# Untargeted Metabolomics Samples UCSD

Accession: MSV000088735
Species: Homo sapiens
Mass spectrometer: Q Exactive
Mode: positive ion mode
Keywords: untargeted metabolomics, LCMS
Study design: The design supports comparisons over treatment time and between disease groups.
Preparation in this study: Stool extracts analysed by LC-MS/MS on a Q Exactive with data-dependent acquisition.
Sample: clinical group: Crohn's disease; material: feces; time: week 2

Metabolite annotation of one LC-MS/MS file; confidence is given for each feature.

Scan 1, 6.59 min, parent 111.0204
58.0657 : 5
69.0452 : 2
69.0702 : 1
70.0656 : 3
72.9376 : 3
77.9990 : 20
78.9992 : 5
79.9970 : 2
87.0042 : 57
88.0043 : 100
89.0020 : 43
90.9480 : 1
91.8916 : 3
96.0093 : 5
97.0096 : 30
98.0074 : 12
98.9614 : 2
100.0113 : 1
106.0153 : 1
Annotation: No confident match or formula.

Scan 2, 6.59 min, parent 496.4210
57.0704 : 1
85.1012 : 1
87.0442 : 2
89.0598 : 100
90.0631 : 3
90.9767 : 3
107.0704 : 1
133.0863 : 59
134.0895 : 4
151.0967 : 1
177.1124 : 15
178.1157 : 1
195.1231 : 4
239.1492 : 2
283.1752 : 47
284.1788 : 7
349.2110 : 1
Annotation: C26H58NO7+; most likely C26H54O7 as [M+NH4]+. No structure assigned.
Candidates for C26H54O7 [M+NH4]+, with the chance of each: 3,6,9,12,15,18-Hexaoxadotriacontan-1-ol, CCCCCCCCCCCCCCOCCOCCOCCOCCOCCOCCO: 0.30; CCCCCCCCCCCCC(C)OCCOCCOCCOCCOCCOCCO (in silico): 0.07; other: 0.63

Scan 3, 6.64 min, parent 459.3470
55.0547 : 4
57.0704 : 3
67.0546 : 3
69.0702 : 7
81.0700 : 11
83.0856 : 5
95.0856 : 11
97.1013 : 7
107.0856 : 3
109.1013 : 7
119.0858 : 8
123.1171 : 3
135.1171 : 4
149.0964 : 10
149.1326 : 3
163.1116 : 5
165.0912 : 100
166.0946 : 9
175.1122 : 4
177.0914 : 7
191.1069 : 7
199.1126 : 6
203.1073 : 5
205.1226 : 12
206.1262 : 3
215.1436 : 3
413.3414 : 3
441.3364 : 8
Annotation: Composition C29H47O4+; not identified further. Class: Prenol lipids.

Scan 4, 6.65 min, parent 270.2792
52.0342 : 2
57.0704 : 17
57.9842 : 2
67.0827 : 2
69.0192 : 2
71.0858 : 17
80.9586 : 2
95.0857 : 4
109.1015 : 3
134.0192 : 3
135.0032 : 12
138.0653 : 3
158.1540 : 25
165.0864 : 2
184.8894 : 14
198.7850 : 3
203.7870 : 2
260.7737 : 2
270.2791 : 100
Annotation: Fragments: 158.1540 C9H20NO+, 57.0704 C4H9+. C17H36NO+; most likely C17H35NO as [M+H]+. No structure assigned.
Candidates for C17H35NO [M+H]+, with the chance of each: N-octylnonanamide, CCCCCCCCNC(=O)CCCCCCCC: 0.14; N,N-bis(2-ethylhexyl)formamide, CCCCC(CC)CN(C=O)CC(CC)CCCC: 0.12; N,N-dioctylformamide, CCCCCCCCN(C=O)CCCCCCCC: 0.04; 7-methyl-N-octyloctanamide, CCCCCCCCNC(=O)CCCCCC(C)C: 0.04; other: 0.66

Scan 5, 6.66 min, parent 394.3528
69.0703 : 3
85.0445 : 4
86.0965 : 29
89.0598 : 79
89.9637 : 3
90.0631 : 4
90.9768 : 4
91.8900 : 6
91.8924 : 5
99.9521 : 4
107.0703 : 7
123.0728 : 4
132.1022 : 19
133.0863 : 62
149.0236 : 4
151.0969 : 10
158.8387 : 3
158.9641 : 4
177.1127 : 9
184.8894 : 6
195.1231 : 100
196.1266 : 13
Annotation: Fragment formulas: 195.1231 C8H19O5+, 151.0969 C6H15O4+, 107.0703 C4H11O3+. Composition C21H48NO5+; not identified further.

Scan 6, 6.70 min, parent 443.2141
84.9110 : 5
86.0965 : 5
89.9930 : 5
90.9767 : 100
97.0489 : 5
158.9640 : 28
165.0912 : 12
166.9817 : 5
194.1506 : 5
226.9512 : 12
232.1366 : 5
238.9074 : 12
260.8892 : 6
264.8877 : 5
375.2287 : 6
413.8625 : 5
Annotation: Unknown.

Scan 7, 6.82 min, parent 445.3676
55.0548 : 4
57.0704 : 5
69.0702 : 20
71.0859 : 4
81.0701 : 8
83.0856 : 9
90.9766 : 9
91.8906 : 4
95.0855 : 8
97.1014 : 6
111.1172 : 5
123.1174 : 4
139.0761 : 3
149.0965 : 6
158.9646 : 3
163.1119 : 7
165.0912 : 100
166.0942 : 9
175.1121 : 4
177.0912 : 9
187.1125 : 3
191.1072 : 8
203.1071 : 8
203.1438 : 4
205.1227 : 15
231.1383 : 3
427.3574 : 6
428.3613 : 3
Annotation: Composition C29H49O3+; not identified further.

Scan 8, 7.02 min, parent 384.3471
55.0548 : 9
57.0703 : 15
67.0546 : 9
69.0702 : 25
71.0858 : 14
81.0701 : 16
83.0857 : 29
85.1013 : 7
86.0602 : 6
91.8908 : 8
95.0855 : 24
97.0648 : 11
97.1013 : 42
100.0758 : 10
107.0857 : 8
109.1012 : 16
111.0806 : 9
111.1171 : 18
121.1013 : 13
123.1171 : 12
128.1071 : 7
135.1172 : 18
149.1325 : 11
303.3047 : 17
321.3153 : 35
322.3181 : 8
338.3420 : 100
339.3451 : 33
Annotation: C23H46NO3+; most likely C23H45NO3 as [M+H]+. No structure assigned.
Candidates for C23H45NO3 [M+H]+, with the chance of each: 23-amino-23-oxotricosanoic acid, NC(=O)CCCCCCCCCCCCCCCCCCCCCC(=O)O: 0.09; 2-amino-8-oxotricosanoic acid, CCCCCCCCCCCCCCCC(=O)CCCCCC(N)C(=O)O: 0.05; other: 0.86

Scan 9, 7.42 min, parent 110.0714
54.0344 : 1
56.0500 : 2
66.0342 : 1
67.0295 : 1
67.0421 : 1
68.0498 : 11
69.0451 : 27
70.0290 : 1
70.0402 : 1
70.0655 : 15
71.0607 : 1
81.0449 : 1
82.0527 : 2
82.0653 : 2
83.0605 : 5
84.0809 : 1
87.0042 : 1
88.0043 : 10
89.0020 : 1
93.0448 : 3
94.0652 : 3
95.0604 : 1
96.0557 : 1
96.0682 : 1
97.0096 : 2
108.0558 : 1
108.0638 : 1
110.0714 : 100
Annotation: Composition C5H8N3+; not identified further.

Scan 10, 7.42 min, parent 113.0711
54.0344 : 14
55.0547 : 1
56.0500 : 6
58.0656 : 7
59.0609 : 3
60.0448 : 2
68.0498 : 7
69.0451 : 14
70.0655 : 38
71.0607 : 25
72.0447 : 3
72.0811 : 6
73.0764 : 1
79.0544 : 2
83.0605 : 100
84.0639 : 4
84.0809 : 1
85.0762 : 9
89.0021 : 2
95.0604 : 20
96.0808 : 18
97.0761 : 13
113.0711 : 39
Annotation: C5H9N2O+; most likely C5H8N2O as [M+H]+. No structure assigned.

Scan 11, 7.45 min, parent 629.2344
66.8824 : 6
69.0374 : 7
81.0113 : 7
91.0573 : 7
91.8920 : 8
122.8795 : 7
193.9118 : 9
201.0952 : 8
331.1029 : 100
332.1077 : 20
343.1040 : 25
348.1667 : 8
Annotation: No confident match or formula.

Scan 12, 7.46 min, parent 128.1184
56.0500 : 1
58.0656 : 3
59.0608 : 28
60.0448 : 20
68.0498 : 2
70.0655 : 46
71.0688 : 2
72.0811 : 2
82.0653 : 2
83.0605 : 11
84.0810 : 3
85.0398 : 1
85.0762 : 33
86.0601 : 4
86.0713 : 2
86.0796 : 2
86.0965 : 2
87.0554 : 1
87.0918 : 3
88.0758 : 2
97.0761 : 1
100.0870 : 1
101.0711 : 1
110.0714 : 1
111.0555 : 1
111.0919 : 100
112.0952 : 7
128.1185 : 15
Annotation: Fragment formulas: 111.0919 C6H11N2+, 85.0762 C4H9N2+, 83.0605 C4H7N2+, 70.0655 C4H8N+, 59.0608 C2H7N2+. Composition C6H14N3+; not identified further.
Candidates for C6H13N3 [M+H]+, with the chance of each: 2-(2-methyl-4,5-dihydroimidazol-1-yl)ethanamine, CC1=NCCN1CCN: 0.10; other: 0.90

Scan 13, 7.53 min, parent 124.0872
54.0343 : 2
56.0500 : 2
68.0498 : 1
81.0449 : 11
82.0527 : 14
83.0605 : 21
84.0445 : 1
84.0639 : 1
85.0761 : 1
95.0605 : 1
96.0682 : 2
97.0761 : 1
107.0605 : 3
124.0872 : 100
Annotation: Composition C6H10N3+; not identified further.

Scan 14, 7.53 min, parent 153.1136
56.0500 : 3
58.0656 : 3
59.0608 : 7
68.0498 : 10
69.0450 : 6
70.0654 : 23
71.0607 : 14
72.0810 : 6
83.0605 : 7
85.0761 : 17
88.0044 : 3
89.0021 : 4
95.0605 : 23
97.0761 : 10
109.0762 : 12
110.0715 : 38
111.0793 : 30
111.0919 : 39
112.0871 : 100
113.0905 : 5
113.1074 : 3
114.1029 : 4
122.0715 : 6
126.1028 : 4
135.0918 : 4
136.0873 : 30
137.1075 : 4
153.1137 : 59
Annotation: Composition C7H13N4+; not identified further.

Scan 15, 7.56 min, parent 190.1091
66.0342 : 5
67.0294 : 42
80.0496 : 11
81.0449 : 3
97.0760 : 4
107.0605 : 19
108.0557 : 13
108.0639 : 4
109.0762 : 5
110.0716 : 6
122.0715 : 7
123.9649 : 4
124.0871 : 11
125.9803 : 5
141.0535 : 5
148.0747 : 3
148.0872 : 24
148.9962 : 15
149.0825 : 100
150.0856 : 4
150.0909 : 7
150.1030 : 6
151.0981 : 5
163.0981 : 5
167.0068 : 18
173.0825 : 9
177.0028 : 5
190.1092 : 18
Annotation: Fragments: 149.0825 C7H9N4+, 148.0872 C8H10N3+, 108.0557 C5H6N3+, 107.0605 C6H7N2+, 80.0496 C5H6N+, 67.0294 C3H3N2+. Composition C9H12N5+; not identified further.

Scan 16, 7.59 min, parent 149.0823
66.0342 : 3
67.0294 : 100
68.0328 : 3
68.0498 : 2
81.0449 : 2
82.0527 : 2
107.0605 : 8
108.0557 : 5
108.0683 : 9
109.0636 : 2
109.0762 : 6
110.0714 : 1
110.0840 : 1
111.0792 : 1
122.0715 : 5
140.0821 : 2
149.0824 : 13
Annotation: Composition C7H9N4+; not identified further.

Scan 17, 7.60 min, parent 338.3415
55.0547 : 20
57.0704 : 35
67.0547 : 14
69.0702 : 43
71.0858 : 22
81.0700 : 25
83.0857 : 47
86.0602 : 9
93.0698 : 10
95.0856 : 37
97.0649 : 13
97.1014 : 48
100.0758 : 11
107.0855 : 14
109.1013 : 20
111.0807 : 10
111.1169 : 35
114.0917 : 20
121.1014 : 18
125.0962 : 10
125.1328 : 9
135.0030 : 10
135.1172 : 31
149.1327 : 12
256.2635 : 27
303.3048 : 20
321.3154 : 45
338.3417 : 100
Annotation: Fragments: 321.3154 C22H41O+, 97.1014 C7H13+, 95.0856 C7H11+, 83.0857 C6H11+, 69.0702 C5H9+, 57.0704 C4H9+. Lipid FA 22:1 amide (C22H43NO, [M+H]+), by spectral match.

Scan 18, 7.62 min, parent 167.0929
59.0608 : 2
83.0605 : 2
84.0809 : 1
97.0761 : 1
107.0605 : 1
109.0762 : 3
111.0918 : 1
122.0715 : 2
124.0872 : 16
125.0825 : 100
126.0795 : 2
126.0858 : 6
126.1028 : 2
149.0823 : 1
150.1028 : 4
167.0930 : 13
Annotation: Composition C7H11N4O+; not identified further.

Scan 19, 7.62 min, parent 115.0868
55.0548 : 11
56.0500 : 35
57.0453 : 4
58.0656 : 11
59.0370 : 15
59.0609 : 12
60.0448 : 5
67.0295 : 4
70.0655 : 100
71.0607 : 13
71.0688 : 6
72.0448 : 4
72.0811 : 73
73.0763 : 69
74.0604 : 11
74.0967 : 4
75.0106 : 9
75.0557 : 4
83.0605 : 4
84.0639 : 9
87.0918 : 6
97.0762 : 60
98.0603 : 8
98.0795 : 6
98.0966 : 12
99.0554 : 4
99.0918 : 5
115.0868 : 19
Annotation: C5H11N2O+; most likely C5H10N2O as [M+H]+. No structure assigned.

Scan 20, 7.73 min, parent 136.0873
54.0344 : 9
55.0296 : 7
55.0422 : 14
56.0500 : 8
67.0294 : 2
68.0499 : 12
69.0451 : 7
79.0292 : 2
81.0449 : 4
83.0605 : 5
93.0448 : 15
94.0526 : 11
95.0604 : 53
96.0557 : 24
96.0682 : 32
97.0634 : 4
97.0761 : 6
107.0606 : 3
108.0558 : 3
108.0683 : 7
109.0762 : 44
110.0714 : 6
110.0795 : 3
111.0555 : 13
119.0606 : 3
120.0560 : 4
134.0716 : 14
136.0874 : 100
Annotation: Peaks explained: 109.0762 C6H9N2+, 96.0557 C4H6N3+, 95.0604 C5H7N2+. Composition C7H10N3+; not identified further.

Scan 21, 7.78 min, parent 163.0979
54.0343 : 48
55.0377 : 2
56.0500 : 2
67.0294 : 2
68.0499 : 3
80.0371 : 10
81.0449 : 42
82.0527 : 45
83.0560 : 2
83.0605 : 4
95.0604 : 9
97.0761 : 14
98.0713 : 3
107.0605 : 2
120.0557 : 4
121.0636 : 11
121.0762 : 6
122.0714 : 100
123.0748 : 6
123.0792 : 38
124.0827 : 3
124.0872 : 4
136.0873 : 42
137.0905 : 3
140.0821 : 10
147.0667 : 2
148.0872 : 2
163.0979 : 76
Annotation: Composition C8H11N4+; not identified further.

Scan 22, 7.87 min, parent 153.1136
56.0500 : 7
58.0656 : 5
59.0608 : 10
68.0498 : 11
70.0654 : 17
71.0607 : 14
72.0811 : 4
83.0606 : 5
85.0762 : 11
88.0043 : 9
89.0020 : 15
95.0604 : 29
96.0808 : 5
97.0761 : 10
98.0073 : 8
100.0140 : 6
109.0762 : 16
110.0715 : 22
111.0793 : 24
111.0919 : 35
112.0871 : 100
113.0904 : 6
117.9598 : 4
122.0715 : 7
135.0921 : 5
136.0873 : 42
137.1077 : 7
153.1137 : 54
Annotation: Composition C7H13N4+; not identified further.
